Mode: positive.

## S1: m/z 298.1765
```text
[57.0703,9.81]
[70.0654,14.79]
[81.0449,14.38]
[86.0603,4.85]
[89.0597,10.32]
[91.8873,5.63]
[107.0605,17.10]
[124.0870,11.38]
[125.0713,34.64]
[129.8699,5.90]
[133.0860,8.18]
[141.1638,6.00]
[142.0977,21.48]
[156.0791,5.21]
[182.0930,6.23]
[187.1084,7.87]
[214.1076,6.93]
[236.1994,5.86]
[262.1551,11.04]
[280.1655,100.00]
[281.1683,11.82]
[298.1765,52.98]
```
C14H24N3O4+; most likely C14H23N3O4 as [M+H]+. No structure assigned. Class: Fatty Acyls. Estimated probability 0.91. RT 0.8 min.
Ranked candidates for C14H23N3O4 [M+H]+: O=C(O)CCCCCCC(=O)NC(CO)Cc1cnc[nH]1 (in silico), p=20% | none of these, p=80%
Peaks: 298.1765 = C14H24N3O4+ precursor | 280.1655 = C14H22N3O3+ | 262.1551 = C14H20N3O2+ | 214.1076 = C10H16NO4+ | 187.1084 = C8H15N2O3+ | 182.0930 = C8H12N3O2+ | 142.0977 = C6H12N3O+ | 141.1638 = C10H21+ | 125.0713 = C6H9N2O+ | 124.0870 = C6H10N3+ | 107.0605 = C6H7N2+ | 86.0603 = C4H8NO+ | 81.0449 = C4H5N2+ | 70.0654 = C4H8N+ | 57.0703 = C4H9+

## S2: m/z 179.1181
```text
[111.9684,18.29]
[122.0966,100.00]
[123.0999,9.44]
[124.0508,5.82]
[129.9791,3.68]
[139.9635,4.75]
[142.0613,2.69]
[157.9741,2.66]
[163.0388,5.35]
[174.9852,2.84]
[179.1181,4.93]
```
The ion is C10H15N2O+. Class: Benzene and substituted derivatives. Estimated probability 1.00. RT 1.0 min.
Peaks: 179.1181 = C10H15N2O+ precursor | 122.0966 = C8H12N+

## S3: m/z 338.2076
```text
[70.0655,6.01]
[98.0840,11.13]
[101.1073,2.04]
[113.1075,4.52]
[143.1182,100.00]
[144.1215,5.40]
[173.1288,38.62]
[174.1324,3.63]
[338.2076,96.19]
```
C17H28N3O4+; most likely C17H27N3O4 as [M+H]+. No structure assigned. Estimated probability 0.98. RT 0.5 min.
Peaks: 338.2076 = C17H28N3O4+ precursor | 173.1288 = C8H17N2O2+ | 143.1182 = C7H15N2O+ | 113.1075 = C6H13N2+ | 70.0655 = C4H8N+

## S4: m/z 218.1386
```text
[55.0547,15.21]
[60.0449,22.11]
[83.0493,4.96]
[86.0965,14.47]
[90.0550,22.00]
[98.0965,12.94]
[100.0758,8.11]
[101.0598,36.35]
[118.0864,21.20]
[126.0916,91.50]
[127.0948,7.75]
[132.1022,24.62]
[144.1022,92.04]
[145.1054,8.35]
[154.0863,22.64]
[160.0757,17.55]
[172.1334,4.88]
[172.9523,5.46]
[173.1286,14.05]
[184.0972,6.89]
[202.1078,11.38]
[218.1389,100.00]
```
Unassigned. RT 0.6 min.

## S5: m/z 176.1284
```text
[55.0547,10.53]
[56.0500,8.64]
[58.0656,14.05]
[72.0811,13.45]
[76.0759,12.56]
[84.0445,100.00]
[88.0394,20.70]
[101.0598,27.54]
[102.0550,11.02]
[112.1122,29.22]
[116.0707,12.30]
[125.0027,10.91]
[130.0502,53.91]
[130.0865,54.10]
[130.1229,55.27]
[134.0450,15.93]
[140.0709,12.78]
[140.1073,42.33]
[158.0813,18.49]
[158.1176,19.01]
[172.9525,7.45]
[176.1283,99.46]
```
C8H18NO3+; most likely C8H17NO3 as [M+H]+. No structure assigned. Estimated probability 0.97. RT 0.3 min.
Ranked candidates for C8H17NO3 [M+H]+: 2-(1-hydroxypropan-2-ylamino)-3-methylbutanoic acid, CC(CO)NC(C(=O)O)C(C)C, p=11% | none of these, p=89%
Peaks: 176.1283 = C8H18NO3+ precursor | 158.1176 = C8H16NO2+ | 140.1073 = C8H14NO+ | 130.1229 = C7H16NO+ | 130.0865 = C6H12NO2+ | 116.0707 = C5H10NO2+ | 112.1122 = C7H14N+ | 102.0550 = C4H8NO2+ | 101.0598 = C5H9O2+ | 88.0394 = C3H6NO2+ | 84.0445 = C4H6NO+ | 76.0759 = C3H10NO+ | 72.0811 = C4H10N+ | 58.0656 = C3H8N+ | 56.0500 = C3H6N+ | 55.0547 = C4H7+

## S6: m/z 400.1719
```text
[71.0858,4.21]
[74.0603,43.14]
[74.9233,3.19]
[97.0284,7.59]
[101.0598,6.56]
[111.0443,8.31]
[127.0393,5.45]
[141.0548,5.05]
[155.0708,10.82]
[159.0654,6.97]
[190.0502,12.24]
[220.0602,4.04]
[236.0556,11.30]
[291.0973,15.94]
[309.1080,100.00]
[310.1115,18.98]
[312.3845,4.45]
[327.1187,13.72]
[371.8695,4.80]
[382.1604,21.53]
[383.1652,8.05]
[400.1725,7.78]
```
C17H26N3O8+; most likely C17H25N3O8 as [M+H]+. No structure assigned. Class: Benzene and substituted derivatives. Estimated probability 0.92. RT 0.5 min.
Ranked candidates for C17H25N3O8 [M+H]+: CC(O)C(=O)Nc1cc(C(=O)NCC(O)CO)cc(C(=O)NCC(O)CO)c1 (in silico), p=11% | CC(O)C(=O)Nc1cc(C(=O)NC(CO)CO)cc(C(=O)NC(CO)CO)c1, p=9% | none of these, p=80%
Peaks: 400.1725 = C17H26N3O8+ precursor | 382.1604 = C17H24N3O7+ | 327.1187 = C14H19N2O7+ | 309.1080 = C14H17N2O6+ | 291.0973 = C14H15N2O5+ | 236.0556 = C11H10NO5+ | 220.0602 = C11H10NO4+ | 190.0502 = C10H8NO3+ | 159.0654 = C7H11O4+ | 155.0708 = C8H11O3+ | 141.0548 = C7H9O3+ | 127.0393 = C6H7O3+ | 111.0443 = C6H7O2+ | 101.0598 = C5H9O2+ | 97.0284 = C5H5O2+ | 74.0603 = C3H8NO+ | 71.0858 = C5H11+

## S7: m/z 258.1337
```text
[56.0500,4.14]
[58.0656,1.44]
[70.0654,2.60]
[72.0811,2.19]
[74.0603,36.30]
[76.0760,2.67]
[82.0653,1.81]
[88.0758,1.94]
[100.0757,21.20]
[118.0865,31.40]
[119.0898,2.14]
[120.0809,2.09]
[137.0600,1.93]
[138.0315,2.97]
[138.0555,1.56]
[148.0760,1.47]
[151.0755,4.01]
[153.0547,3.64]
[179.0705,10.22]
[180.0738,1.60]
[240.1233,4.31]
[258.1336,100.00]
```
C12H20NO5+; most likely C12H19NO5 as [M+H]+. No structure assigned. Estimated probability 0.99. RT 0.5 min.
Ranked candidates for C12H19NO5 [M+H]+: COc1cc(O)ccc1OCC(O)CNCCO (in silico), p=13% | none of these, p=87%
Peaks: 258.1336 = C12H20NO5+ precursor | 240.1233 = C12H18NO4+ | 179.0705 = C10H11O3+ | 153.0547 = C8H9O3+ | 151.0755 = C9H11O2+ | 148.0760 = C9H10NO+ | 138.0555 = C7H8NO2+ | 137.0600 = C8H9O2+ | 120.0809 = C8H10N+ | 118.0865 = C5H12NO2+ | 100.0757 = C5H10NO+ | 88.0758 = C4H10NO+ | 82.0653 = C5H8N+ | 76.0760 = C3H10NO+ | 74.0603 = C3H8NO+ | 72.0811 = C4H10N+ | 70.0654 = C4H8N+ | 56.0500 = C3H6N+

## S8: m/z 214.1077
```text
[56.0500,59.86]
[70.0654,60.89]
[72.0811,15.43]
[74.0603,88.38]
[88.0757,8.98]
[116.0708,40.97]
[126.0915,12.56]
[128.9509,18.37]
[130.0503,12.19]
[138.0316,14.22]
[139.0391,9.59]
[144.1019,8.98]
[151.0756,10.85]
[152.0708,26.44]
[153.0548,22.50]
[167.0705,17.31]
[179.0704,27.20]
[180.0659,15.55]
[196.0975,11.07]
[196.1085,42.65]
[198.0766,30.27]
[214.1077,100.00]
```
The ion is C10H16NO4+. Estimated probability 0.93. RT 0.4 min.
Peaks: 214.1077 = C10H16NO4+ precursor | 198.0766 = C9H12NO4+ | 196.0975 = C10H14NO3+ | 180.0659 = C9H10NO3+ | 179.0704 = C10H11O3+ | 167.0705 = C9H11O3+ | 153.0548 = C8H9O3+ | 152.0708 = C8H10NO2+ | 151.0756 = C9H11O2+ | 144.1019 = C7H14NO2+ | 139.0391 = C7H7O3+ | 138.0316 = C7H6O3+• | 130.0503 = C5H8NO3+ | 126.0915 = C7H12NO+ | 116.0708 = C5H10NO2+ | 88.0757 = C4H10NO+ | 74.0603 = C3H8NO+ | 72.0811 = C4H10N+ | 70.0654 = C4H8N+ | 56.0500 = C3H6N+

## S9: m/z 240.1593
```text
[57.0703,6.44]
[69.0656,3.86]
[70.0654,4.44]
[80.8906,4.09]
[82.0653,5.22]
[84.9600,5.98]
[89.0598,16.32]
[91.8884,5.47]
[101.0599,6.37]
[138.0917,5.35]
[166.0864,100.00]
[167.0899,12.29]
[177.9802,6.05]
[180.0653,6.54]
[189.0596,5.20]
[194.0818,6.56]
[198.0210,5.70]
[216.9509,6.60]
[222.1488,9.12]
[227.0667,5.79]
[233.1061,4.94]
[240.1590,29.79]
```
C13H22NO3+; most likely C13H21NO3 as [M+H]+. No structure assigned. Estimated probability 0.95. RT 0.8 min.
Ranked candidates for C13H21NO3 [M+H]+: 4-[2-(tert-butylamino)-1-hydroxypropyl]benzene-1,2-diol, CC(NC(C)(C)C)C(O)c1ccc(O)c(O)c1, p=23% | Cc1c(C(O)CNC(C)(C)C)ccc(O)c1O, p=3% | Salbutamol, CC(C)(C)NCC(O)c1ccc(O)c(CO)c1, p=3% | none of these, p=71%
Peaks: 240.1590 = C13H22NO3+ precursor | 222.1488 = C13H20NO2+ | 166.0864 = C9H12NO2+ | 138.0917 = C8H12NO+ | 101.0599 = C5H9O2+ | 82.0653 = C5H8N+ | 70.0654 = C4H8N+ | 57.0703 = C4H9+

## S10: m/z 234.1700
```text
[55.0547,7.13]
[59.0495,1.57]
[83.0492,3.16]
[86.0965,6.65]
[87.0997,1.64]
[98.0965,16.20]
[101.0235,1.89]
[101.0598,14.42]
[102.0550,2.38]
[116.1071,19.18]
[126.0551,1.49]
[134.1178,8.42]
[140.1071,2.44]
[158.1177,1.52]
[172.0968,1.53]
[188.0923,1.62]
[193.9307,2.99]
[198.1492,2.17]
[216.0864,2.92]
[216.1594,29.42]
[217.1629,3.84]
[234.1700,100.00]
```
C11H24NO4+; most likely C11H23NO4 as [M+H]+. No structure assigned. Estimated probability 0.96. RT 0.3 min.
Ranked candidates for C11H23NO4 [M+H]+: CC(O)CN(CCCCC(=O)O)CC(C)O (in silico), p=11% | none of these, p=89%
Peaks: 234.1700 = C11H24NO4+ precursor | 216.1594 = C11H22NO3+ | 198.1492 = C11H20NO2+ | 172.0968 = C8H14NO3+ | 158.1177 = C8H16NO2+ | 140.1071 = C8H14NO+ | 134.1178 = C6H16NO2+ | 126.0551 = C6H8NO2+ | 116.1071 = C6H14NO+ | 102.0550 = C4H8NO2+ | 101.0598 = C5H9O2+ | 101.0235 = C4H5O3+ | 98.0965 = C6H12N+ | 86.0965 = C5H12N+ | 83.0492 = C5H7O+ | 59.0495 = C3H7O+ | 55.0547 = C4H7+

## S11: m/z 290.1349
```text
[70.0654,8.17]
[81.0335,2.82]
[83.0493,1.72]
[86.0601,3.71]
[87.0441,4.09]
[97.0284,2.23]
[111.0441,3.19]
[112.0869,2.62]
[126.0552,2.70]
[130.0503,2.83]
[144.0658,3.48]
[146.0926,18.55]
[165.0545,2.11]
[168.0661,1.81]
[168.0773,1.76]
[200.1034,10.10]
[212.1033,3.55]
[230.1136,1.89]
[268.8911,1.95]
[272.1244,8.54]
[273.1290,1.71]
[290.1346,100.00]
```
The ion is C11H20N3O6+. Estimated probability 0.93. RT 0.3 min.
Peaks: 290.1346 = C11H20N3O6+ precursor | 272.1244 = C11H18N3O5+ | 230.1136 = C9H16N3O4+ | 212.1033 = C9H14N3O3+ | 200.1034 = C8H14N3O3+ | 168.0773 = C7H10N3O2+ | 168.0661 = C8H10NO3+ | 165.0545 = C9H9O3+ | 146.0926 = C5H12N3O2+ | 144.0658 = C6H10NO3+ | 130.0503 = C5H8NO3+ | 126.0552 = C6H8NO2+ | 112.0869 = C5H10N3+ | 111.0441 = C6H7O2+ | 97.0284 = C5H5O2+ | 87.0441 = C4H7O2+ | 86.0601 = C4H8NO+ | 83.0493 = C5H7O+ | 81.0335 = C5H5O+ | 70.0654 = C4H8N+

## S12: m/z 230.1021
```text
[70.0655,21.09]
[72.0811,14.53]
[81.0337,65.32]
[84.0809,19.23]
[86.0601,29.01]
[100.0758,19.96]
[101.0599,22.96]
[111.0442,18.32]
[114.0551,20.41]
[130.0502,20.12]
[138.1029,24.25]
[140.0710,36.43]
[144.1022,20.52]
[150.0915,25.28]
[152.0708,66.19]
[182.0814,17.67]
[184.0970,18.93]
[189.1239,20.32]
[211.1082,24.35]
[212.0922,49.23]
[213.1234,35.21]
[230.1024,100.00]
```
C10H16NO5+; most likely C10H15NO5 as [M+H]+. No structure assigned. Estimated probability 0.84. RT 0.4 min.
Peaks: 230.1024 = C10H16NO5+ precursor | 212.0922 = C10H14NO4+ | 184.0970 = C9H14NO3+ | 182.0814 = C9H12NO3+ | 152.0708 = C8H10NO2+ | 150.0915 = C9H12NO+ | 144.1022 = C7H14NO2+ | 140.0710 = C7H10NO2+ | 130.0502 = C5H8NO3+ | 114.0551 = C5H8NO2+ | 111.0442 = C6H7O2+ | 101.0599 = C5H9O2+ | 100.0758 = C5H10NO+ | 86.0601 = C4H8NO+ | 84.0809 = C5H10N+ | 81.0337 = C5H5O+ | 72.0811 = C4H10N+ | 70.0655 = C4H8N+

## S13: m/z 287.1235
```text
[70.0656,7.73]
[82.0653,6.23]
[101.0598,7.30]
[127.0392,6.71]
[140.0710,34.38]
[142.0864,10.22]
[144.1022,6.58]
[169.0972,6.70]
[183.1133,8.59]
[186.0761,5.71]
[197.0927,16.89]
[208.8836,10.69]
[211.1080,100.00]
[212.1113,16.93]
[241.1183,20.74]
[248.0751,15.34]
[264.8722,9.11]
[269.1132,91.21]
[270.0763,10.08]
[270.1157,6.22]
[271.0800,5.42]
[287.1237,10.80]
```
C12H19N2O6+; most likely C12H18N2O6 as [M+H]+. No structure assigned. Estimated probability 0.79. RT 0.4 min.
Peaks: 287.1237 = C12H19N2O6+ precursor | 269.1132 = C12H17N2O5+ | 241.1183 = C11H17N2O4+ | 211.1080 = C10H15N2O3+ | 197.0927 = C9H13N2O3+ | 186.0761 = C8H12NO4+ | 183.1133 = C9H15N2O2+ | 169.0972 = C8H13N2O2+ | 144.1022 = C7H14NO2+ | 142.0864 = C7H12NO2+ | 140.0710 = C7H10NO2+ | 127.0392 = C6H7O3+ | 101.0598 = C5H9O2+ | 82.0653 = C5H8N+ | 70.0656 = C4H8N+

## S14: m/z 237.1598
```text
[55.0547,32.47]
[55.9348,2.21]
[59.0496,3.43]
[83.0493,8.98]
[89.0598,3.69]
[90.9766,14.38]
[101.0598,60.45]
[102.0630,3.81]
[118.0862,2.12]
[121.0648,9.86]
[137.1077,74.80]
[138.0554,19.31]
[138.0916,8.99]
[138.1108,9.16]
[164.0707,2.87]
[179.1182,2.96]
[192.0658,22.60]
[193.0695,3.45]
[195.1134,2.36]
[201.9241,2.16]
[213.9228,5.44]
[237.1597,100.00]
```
The ion is C13H21N2O2+. Estimated probability 0.99. RT 0.8 min.
Peaks: 237.1597 = C13H21N2O2+ precursor | 138.0916 = C8H12NO+ | 138.0554 = C7H8NO2+ | 137.1077 = C8H13N2+ | 121.0648 = C8H9O+ | 101.0598 = C5H9O2+ | 83.0493 = C5H7O+ | 59.0496 = C3H7O+ | 55.0547 = C4H7+

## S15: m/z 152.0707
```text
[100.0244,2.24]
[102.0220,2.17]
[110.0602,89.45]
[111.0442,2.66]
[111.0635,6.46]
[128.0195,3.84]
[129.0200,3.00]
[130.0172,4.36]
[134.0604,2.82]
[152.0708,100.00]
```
Best structure, with high confidence: Acetaminophen, CC(=O)Nc1ccc(O)cc1 (C8H9NO2, [M+H]+). Estimated probability 0.95. RT 0.7 min.
Ranked candidates for C8H9NO2 [M+H]+: Acetaminophen, CC(=O)Nc1ccc(O)cc1, p=95% | none of these, p=5%
Peaks: 152.0708 = C8H10NO2+ precursor | 110.0602 = C6H8NO+

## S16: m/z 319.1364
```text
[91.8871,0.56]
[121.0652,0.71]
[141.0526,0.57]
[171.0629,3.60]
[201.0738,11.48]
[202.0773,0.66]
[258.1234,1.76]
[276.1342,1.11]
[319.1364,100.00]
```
C12H24NaO8+; most likely C12H24O8 as [M+Na]+. No structure assigned. Estimated probability 0.93. RT 0.4 min.
Peaks: 319.1364 = C12H24NaO8+ precursor | 201.0738 = C7H14NaO5+ | 171.0629 = C6H12NaO4+ | 141.0526 = C5H10NaO3+ | 121.0652 = C8H9O+

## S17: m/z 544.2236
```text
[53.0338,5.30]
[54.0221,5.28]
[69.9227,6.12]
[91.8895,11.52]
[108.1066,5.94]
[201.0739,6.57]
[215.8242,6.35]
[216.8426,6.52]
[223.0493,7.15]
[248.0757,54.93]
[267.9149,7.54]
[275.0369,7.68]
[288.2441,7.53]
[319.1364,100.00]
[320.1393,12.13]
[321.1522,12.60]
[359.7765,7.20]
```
No annotation. RT 0.4 min.

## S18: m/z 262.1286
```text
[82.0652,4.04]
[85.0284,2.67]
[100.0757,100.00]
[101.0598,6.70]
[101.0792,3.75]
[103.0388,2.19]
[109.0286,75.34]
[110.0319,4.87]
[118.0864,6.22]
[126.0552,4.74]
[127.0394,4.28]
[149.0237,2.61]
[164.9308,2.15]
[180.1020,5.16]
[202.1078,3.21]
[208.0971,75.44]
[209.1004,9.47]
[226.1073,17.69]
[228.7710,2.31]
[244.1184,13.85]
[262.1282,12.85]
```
C11H20NO6+; most likely C11H19NO6 as [M+H]+. No structure assigned. Estimated probability 0.94. RT 1.0 min.
Ranked candidates for C11H19NO6 [M+H]+: CC(O)(CC(=O)O)CC(=O)NCCCCC(=O)O (in silico), p=14% | none of these, p=86%
Peaks: 262.1282 = C11H20NO6+ precursor | 244.1184 = C11H18NO5+ | 226.1073 = C11H16NO4+ | 208.0971 = C11H14NO3+ | 180.1020 = C10H14NO2+ | 127.0394 = C6H7O3+ | 126.0552 = C6H8NO2+ | 118.0864 = C5H12NO2+ | 109.0286 = C6H5O2+ | 101.0598 = C5H9O2+ | 100.0757 = C5H10NO+ | 82.0652 = C5H8N+

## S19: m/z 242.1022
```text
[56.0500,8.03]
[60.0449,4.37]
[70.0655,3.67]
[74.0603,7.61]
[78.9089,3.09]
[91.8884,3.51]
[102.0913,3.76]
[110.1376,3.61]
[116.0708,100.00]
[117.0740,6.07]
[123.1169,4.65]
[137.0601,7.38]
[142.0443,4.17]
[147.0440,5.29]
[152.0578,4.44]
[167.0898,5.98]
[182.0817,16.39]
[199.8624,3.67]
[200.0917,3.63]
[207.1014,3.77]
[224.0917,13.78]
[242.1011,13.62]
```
C11H16NO5+; most likely C11H15NO5 as [M+H]+. No structure assigned. Estimated probability 0.88. RT 0.9 min.
Peaks: 242.1011 = C11H16NO5+ precursor | 224.0917 = C11H14NO4+ | 182.0817 = C9H12NO3+ | 147.0440 = C9H7O2+ | 137.0601 = C8H9O2+ | 123.1169 = C9H15+ | 116.0708 = C5H10NO2+ | 74.0603 = C3H8NO+ | 60.0449 = C2H6NO+ | 56.0500 = C3H6N+

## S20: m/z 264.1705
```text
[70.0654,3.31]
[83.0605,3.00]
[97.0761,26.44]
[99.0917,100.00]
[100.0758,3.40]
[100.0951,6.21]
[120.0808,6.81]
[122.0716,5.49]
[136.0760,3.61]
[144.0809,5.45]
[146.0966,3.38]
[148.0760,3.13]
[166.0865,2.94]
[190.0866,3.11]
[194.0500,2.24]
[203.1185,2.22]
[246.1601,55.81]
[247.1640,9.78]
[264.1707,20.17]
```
C14H22N3O2+; most likely C14H21N3O2 as [M+H]+. No structure assigned. Estimated probability 0.83. RT 0.5 min.
Peaks: 264.1707 = C14H22N3O2+ precursor | 246.1601 = C14H20N3O+ | 144.0809 = C10H10N+ | 122.0716 = C6H8N3+ | 120.0808 = C8H10N+ | 99.0917 = C5H11N2+ | 97.0761 = C5H9N2+

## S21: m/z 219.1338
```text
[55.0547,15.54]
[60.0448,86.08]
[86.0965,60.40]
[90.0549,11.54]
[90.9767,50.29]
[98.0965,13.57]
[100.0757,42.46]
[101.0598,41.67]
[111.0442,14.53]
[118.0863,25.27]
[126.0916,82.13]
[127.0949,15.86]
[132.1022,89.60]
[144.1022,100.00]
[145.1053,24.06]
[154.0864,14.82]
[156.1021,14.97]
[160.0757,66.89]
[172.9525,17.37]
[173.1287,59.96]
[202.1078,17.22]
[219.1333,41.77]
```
C9H19N2O4+; most likely C9H18N2O4 as [M+H]+. No structure assigned. Estimated probability 0.99. RT 0.5 min.
Peaks: 219.1333 = C9H19N2O4+ precursor | 202.1078 = C9H16NO4+ | 173.1287 = C8H17N2O2+ | 156.1021 = C8H14NO2+ | 154.0864 = C8H12NO2+ | 144.1022 = C7H14NO2+ | 132.1022 = C6H14NO2+ | 126.0916 = C7H12NO+ | 118.0863 = C5H12NO2+ | 111.0442 = C6H7O2+ | 101.0598 = C5H9O2+ | 100.0757 = C5H10NO+ | 98.0965 = C6H12N+ | 90.0549 = C3H8NO2+ | 86.0965 = C5H12N+ | 60.0448 = C2H6NO+ | 55.0547 = C4H7+

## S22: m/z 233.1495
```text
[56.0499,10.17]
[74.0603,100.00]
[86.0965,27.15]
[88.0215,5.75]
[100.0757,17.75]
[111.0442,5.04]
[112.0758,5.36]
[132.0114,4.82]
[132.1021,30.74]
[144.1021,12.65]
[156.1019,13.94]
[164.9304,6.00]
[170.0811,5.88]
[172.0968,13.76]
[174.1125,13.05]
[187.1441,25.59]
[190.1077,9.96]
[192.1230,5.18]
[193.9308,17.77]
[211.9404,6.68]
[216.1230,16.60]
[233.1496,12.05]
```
C10H21N2O4+; most likely C10H20N2O4 as [M+H]+. No structure assigned. Class: Carboxylic acids and derivatives. Estimated probability 0.98. RT 0.6 min.
Ranked candidates for C10H20N2O4 [M+H]+: Threonylleucine, CC(C)CC(NC(=O)C(N)C(C)O)C(=O)O, p=6% | Thr-Ile, CCC(C)C(NC(=O)C(N)C(C)O)C(=O)O, p=4% | none of these, p=90%
Peaks: 233.1496 = C10H21N2O4+ precursor | 216.1230 = C10H18NO4+ | 192.1230 = C8H18NO4+ | 190.1077 = C8H16NO4+ | 187.1441 = C9H19N2O2+ | 174.1125 = C8H16NO3+ | 172.0968 = C8H14NO3+ | 170.0811 = C8H12NO3+ | 156.1019 = C8H14NO2+ | 144.1021 = C7H14NO2+ | 132.1021 = C6H14NO2+ | 112.0758 = C6H10NO+ | 111.0442 = C6H7O2+ | 100.0757 = C5H10NO+ | 86.0965 = C5H12N+ | 74.0603 = C3H8NO+ | 56.0499 = C3H6N+

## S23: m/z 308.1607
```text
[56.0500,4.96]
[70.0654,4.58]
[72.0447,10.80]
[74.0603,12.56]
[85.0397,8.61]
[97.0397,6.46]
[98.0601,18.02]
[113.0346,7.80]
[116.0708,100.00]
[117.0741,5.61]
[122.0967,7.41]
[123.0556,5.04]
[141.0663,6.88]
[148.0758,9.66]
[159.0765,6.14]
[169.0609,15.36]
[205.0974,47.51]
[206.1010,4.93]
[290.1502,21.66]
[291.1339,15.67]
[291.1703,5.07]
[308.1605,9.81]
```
C15H22N3O4+; most likely C15H21N3O4 as [M+H]+. No structure assigned. Estimated probability 0.92. RT 0.7 min.
Peaks: 308.1605 = C15H22N3O4+ precursor | 291.1339 = C15H19N2O4+ | 290.1502 = C15H20N3O3+ | 205.0974 = C11H13N2O2+ | 169.0609 = C7H9N2O3+ | 159.0765 = C6H11N2O3+ | 148.0758 = C9H10NO+ | 141.0663 = C6H9N2O2+ | 123.0556 = C6H7N2O+ | 122.0967 = C8H12N+ | 116.0708 = C5H10NO2+ | 113.0346 = C4H5N2O2+ | 98.0601 = C5H8NO+ | 97.0397 = C4H5N2O+ | 85.0397 = C3H5N2O+ | 74.0603 = C3H8NO+ | 72.0447 = C3H6NO+ | 70.0654 = C4H8N+ | 56.0500 = C3H6N+

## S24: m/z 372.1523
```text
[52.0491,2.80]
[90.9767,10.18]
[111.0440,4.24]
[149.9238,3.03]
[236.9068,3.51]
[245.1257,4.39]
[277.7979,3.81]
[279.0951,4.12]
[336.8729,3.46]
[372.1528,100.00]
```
No annotation. RT 0.7 min.

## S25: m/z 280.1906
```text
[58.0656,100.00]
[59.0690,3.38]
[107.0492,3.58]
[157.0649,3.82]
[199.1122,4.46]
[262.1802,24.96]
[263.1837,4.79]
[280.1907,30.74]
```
C16H26NO3+; most likely C16H25NO3 as [M+H]+. No structure assigned. Estimated probability 0.99. RT 0.4 min.
Ranked candidates for C16H25NO3 [M+H]+: Axomadol, COc1cccc(C2(O)CC(O)CCC2CN(C)C)c1, p=13% | CN(C)CC(c1ccc(O)cc1)C1(O)CCCC(O)C1, p=8% | CN(C)CC(c1ccc(O)cc1)C1(O)CCC(O)CC1, p=4% | none of these, p=75%
Peaks: 280.1907 = C16H26NO3+ precursor | 262.1802 = C16H24NO2+ | 199.1122 = C14H15O+ | 58.0656 = C3H8N+
